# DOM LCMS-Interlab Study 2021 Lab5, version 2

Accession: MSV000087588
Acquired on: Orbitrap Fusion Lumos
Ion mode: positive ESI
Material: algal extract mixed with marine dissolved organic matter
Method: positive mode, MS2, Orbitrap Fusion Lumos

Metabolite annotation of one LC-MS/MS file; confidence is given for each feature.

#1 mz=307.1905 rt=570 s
67.054 (171)[C5H7+]  69.070 (170)[C5H9+]  81.070 (310)[C6H9+]  93.070 (231)[C7H9+]  95.049 (199)[C6H7O+]
95.085 (328)[C7H11+]  105.070 (177)[C8H9+]  107.085 (261)[C8H11+]  109.101 (257)[C8H13+]  119.085 (247)[C9H11+]
121.101 (283)[C9H13+]  123.080 (220)[C8H11O+]  131.085 (178)[C10H11+]  133.101 (247)[C10H13+]  135.080 (188)[C9H11O+]
137.060 (184)[C8H9O2+]  137.096 (184)[C9H13O+]  145.101 (171)[C11H13+]  159.117 (236)[C12H15+]  173.096 (189)[C12H13O+]
187.111 (237)[C13H15O+]  247.133 (169)[C15H19O3+]  247.169 (209)[C16H23O2+]  261.185 (175)[C17H25O2+]  275.164 (362)[C17H23O3+]
289.180 (318)[C18H25O3+]  289.216 (164)  307.189 (1000)[precursor]
Assignment: The ion is C18H27O4+. (p = 1.00)

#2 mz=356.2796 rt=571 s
81.070 (77)  83.085 (24)  95.085 (78)  98.060 (33)  98.096 (36)
99.080 (66)  107.085 (27)[C8H11+]  121.101 (23)  123.080 (59)[C8H11O+]  140.107 (355)[C8H14NO+]
141.091 (81)  158.117 (1000)[C8H16NO2+]  176.128 (575)[C8H18NO3+]  297.148 (22)  338.268 (174)[C20H36NO3+]
356.279 (426)[precursor]
Assignment: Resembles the [M+H]+ spectrum of a known compound (CC(C)CC1NC(=O)CCCCCCCC(C)OC(=O)CC1O, m/z 328.2482); the precursor differs by +C2H4. 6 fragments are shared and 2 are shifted. So [M+H]+ of C20H37NO4. The formula is firmer than the structure.

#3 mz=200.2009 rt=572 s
55.054 (15)[C4H7+]  55.934 (34)  57.070 (147)[C4H9+]  67.054 (24)[C5H7+]  69.070 (18)[C5H9+]
71.049 (17)[C4H7O+]  74.096 (222)[C4H12N+]  88.075 (44)[C4H10NO+]  95.085 (18)[C7H11+]  96.961 (14)
114.971 (84)  130.073 (15)  130.122 (14)[C7H16NO+]  130.159 (75)[C8H20N+]  135.945 (31)
144.089 (38)  144.138 (69)[C8H18NO+]  157.096 (19)  157.102 (15)  158.104 (55)
159.080 (14)  172.084 (18)  172.120 (40)  182.104 (13)  185.092 (15)
185.096 (16)  185.128 (16)  200.201 (1000)[precursor]
Assignment: Likely formula C12H25NO ([M+H]+, ion C12H26NO+). (p = 0.98).
Ranked candidates for C12H25NO [M+H]+: N,N-dibutylbutanamide, CCCCN(CCCC)C(=O)CCC: 0.23 | none of these: 0.77

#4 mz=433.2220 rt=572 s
95.085 (151)[C7H11+]  107.085 (142)[C8H11+]  109.065 (129)[C7H9O+]  109.101 (142)[C8H13+]  119.085 (151)[C9H11+]
121.101 (170)[C9H13+]  123.080 (155)[C8H11O+]  133.101 (131)[C10H13+]  135.080 (158)[C9H11O+]  147.117 (115)[C11H15+]
149.096 (128)[C10H13O+]  159.117 (113)[C12H15+]  161.096 (116)[C11H13O+]  173.096 (114)[C12H13O+]  267.138 (126)[C18H19O2+]
281.153 (128)[C19H21O2+]  309.148 (125)  323.164 (168)[C21H23O3+]  341.175 (208)[C21H25O4+]  355.190 (163)[C22H27O4+]
373.201 (156)[C22H29O5+]  383.185 (169)[C23H27O5+]  383.222 (127)  401.196 (283)[C23H29O6+]  401.232 (132)
415.212 (147)[C24H31O6+]  415.248 (169)  433.222 (1000)[precursor]
Assignment: The ion is C24H33O7+. (p = 0.99).
Ranked candidates for C24H34O8 [M+H-H2O]+: Nigakilactone E, COC1=CC(C)C2CC3OC(=O)CC4C(C)(O)C(OC)C(OC(C)=O)C(C2(C)C1=O)C34C: 0.11 | COC1=CC(C)C2CC3OC(=O)CC4(O)C(C)C(OC)C(OC(C)=O)C(C2(C)C1=O)C34C (in silico): 0.08 | none of these: 0.81

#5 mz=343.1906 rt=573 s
81.069 (144)[C6H9+]  93.070 (119)[C7H9+]  95.085 (181)[C7H11+]  107.085 (132)[C8H11+]  109.101 (137)[C8H13+]
119.085 (133)[C9H11+]  121.101 (108)[C9H13+]  133.101 (124)[C10H13+]  135.080 (108)[C9H11O+]  145.101 (105)[C11H13+]
195.116 (133)[C15H15+]  209.132 (127)[C16H17+]  223.111 (135)[C16H15O+]  223.147 (153)[C17H19+]  227.106 (102)[C15H15O2+]
241.122 (137)[C16H17O2+]  251.142 (131)[C18H19O+]  255.137 (114)[C17H19O2+]  265.158 (139)[C19H21O+]  269.116 (112)[C17H17O3+]
269.153 (239)[C18H21O2+]  283.132 (226)[C18H19O3+]  283.169 (300)[C19H23O2+]  297.184 (119)[C20H25O2+]  311.127 (125)
311.163 (258)[C20H23O3+]  325.179 (157)[C21H25O3+]  343.190 (1000)[precursor]
Assignment: The ion is C21H27O4+. (p = 0.99)

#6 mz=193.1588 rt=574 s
55.054 (198)[C4H7+]  67.054 (254)[C5H7+]  79.054 (274)[C6H7+]  81.070 (386)[C6H9+]  91.054 (405)[C7H7+]
93.070 (349)[C7H9+]  95.049 (165)[C6H7O+]  95.085 (459)[C7H11+]  105.070 (925)[C8H9+]  107.085 (260)[C8H11+]
109.065 (240)[C7H9O+]  109.101 (287)[C8H13+]  119.085 (669)[C9H11+]  121.101 (174)[C9H13+]  123.080 (265)[C8H11O+]
133.065 (461)  133.101 (738)[C10H13+]  135.117 (176)[C10H15+]  137.096 (221)[C9H13O+]  147.080 (131)
147.117 (382)[C11H15+]  149.132 (151)[C11H17+]  151.075 (149)  161.060 (160)  175.111 (186)
175.148 (464)[C13H19+]  178.077 (262)  193.159 (1000)[precursor]
Assignment: The ion is C13H21O+. (p = 1.00)

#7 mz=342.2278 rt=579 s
69.070 (92)[C5H9+]  83.085 (109)[C6H11+]  97.101 (72)[C7H13+]  107.085 (116)[C8H11+]  109.101 (64)[C8H13+]
111.080 (98)[C7H11O+]  111.116 (67)[C8H15+]  121.101 (79)[C9H13+]  133.101 (64)[C10H13+]  137.096 (81)[C9H13O+]
149.096 (374)[C10H13O+]  165.091 (90)[C10H13O2+]  175.111 (67)[C12H15O+]  187.147 (72)[C14H19+]  191.106 (212)
201.164 (158)[C15H21+]  215.143 (103)[C15H19O+]  219.101 (97)  223.132 (74)[C13H19O3+]  229.158 (434)[C16H21O+]
231.174 (92)[C16H23O+]  247.169 (395)[C16H23O2+]  257.153 (194)[C17H21O2+]  275.164 (875)[C17H23O3+]  279.195 (1000)[C17H27O3+]
293.174 (644)[C17H25O4+]  311.185 (290)[C17H27O5+]  325.201 (530)[C18H29O5+]
Assignment: Likely formula C18H28O5 ([M+NH4]+, ion C18H32NO5+). (p = 0.98)

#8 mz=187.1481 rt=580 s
67.054 (76)[C5H7+]  69.070 (44)[C5H9+]  79.054 (64)[C6H7+]  81.070 (68)[C6H9+]  91.054 (162)[C7H7+]
93.070 (82)[C7H9+]  95.085 (50)[C7H11+]  105.070 (141)[C8H9+]  107.085 (41)[C8H11+]  117.070 (122)[C9H9+]
118.967 (96)  119.085 (183)[C9H11+]  119.975 (140)  121.101 (35)[C9H13+]  129.070 (45)[C10H9+]
130.078 (29)  131.085 (371)[C10H11+]  133.101 (48)[C10H13+]  143.085 (40)[C11H11+]  144.093 (34)
145.101 (653)[C11H13+]  157.101 (33)[C12H13+]  158.109 (20)  159.080 (55)  159.117 (206)[C12H15+]
172.088 (56)  172.124 (25)  187.148 (1000)[precursor]
Assignment: The ion is C14H19+. (p = 1.00)

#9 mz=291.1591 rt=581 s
67.054 (282)[C5H7+]  69.070 (279)[C5H9+]  81.070 (434)[C6H9+]  93.070 (496)[C7H9+]  95.085 (439)[C7H11+]
105.070 (315)[C8H9+]  107.085 (489)[C8H11+]  109.064 (269)[C7H9O+]  109.101 (344)[C8H13+]  119.085 (433)[C9H11+]
121.101 (399)[C9H13+]  131.085 (292)[C10H11+]  133.101 (365)[C10H13+]  135.117 (285)  143.085 (276)[C11H11+]
147.117 (275)[C11H15+]  157.101 (374)[C12H13+]  161.096 (318)[C11H13O+]  171.117 (508)[C13H15+]  175.111 (291)[C12H15O+]
199.111 (304)[C14H15O+]  213.127 (295)[C15H17O+]  217.122 (605)[C14H17O2+]  231.138 (1000)[C15H19O2+]  259.133 (329)
259.169 (265)  273.185 (435)  291.159 (963)[precursor]
Assignment: Level 3: related to the [M+H]+ ion of parthenolide, C=C1C(=O)OC2C1CCC(C)=CCCC1(C)OC21, with +C2H2O (+42.0106 Da). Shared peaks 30, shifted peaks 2. Likely C17H22O4, observed as [M+H]+. The scaffold is a hypothesis.

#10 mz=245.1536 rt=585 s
81.070 (69)[C6H9+]  93.070 (89)[C7H9+]  95.085 (74)[C7H11+]  105.070 (116)[C8H9+]  107.085 (77)[C8H11+]
119.085 (121)[C9H11+]  129.070 (105)[C10H9+]  131.085 (121)[C10H11+]  133.101 (90)[C10H13+]  142.077 (77)[C11H10+•]
143.085 (237)[C11H11+]  145.101 (145)[C11H13+]  157.101 (366)[C12H13+]  159.117 (86)[C12H15+]  161.096 (92)[C11H13O+]
171.080 (83)[C12H11O+]  171.117 (323)[C13H15+]  175.112 (75)[C12H15O+]  185.096 (193)[C13H13O+]  185.132 (260)[C14H17+]
189.091 (61)[C12H13O2+]  199.112 (62)[C14H15O+]  199.148 (397)[C15H19+]  203.107 (107)[C13H15O2+]  217.122 (68)[C14H17O2+]
217.159 (112)[C15H21O+]  227.143 (119)[C16H19O+]  245.154 (1000)[precursor]
Assignment: The ion is C16H21O2+. (p = 1.00)

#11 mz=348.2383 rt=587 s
69.070 (577)[C5H9+]  79.054 (61)[C6H7+]  81.070 (78)[C6H9+]  83.085 (263)[C6H11+]  97.065 (190)[C6H9O+]
97.101 (341)[C7H13+]  107.085 (133)[C8H11+]  111.044 (61)[C6H7O2+]  111.080 (791)[C7H11O+]  115.075 (105)[C6H11O2+]
125.060 (562)[C7H9O2+]  125.096 (631)[C8H13O+]  129.091 (1000)[C7H13O2+]  135.080 (91)[C9H11O+]  139.075 (62)[C8H11O2+]
143.070 (963)[C7H11O3+]  143.107 (198)[C8H15O2+]  153.091 (75)[C9H13O2+]  157.086 (428)[C8H13O3+]  157.122 (228)[C9H17O2+]
161.081 (100)[C7H13O4+]  175.096 (946)[C8H15O4+]  189.112 (372)[C9H17O4+]  203.128 (745)[C10H19O4+]  207.138 (68)
281.174 (71)[C16H25O4+]  317.196 (204)[C16H29O6+]  331.211 (76)[C17H31O6+]
Assignment: Likely formula C17H30O6 ([M+NH4]+, ion C17H34NO6+). (p = 0.74)

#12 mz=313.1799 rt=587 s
67.054 (114)[C5H7+]  71.085 (102)[C5H11+]  81.069 (174)[C6H9+]  93.069 (121)[C7H9+]  95.085 (232)[C7H11+]
105.070 (113)[C8H9+]  107.085 (124)[C8H11+]  109.101 (169)[C8H13+]  119.085 (128)[C9H11+]  121.101 (202)[C9H13+]
133.064 (206)[C9H9O+]  133.101 (105)[C10H13+]  135.116 (99)[C10H15+]  137.096 (91)[C9H13O+]  157.101 (101)[C12H13+]
181.122 (194)[C11H17O2+]  183.116 (107)[C14H15+]  211.111 (111)[C15H15O+]  225.127 (124)[C16H17O+]  239.106 (137)[C16H15O2+]
239.143 (175)[C17H19O+]  249.184 (191)  253.122 (206)[C17H17O2+]  253.158 (236)[C18H21O+]  271.169 (92)[C18H23O2+]
281.153 (135)[C19H21O2+]  295.169 (162)[C20H23O2+]  313.179 (1000)[precursor]
Assignment: The ion is C20H25O3+. (p = 1.00)
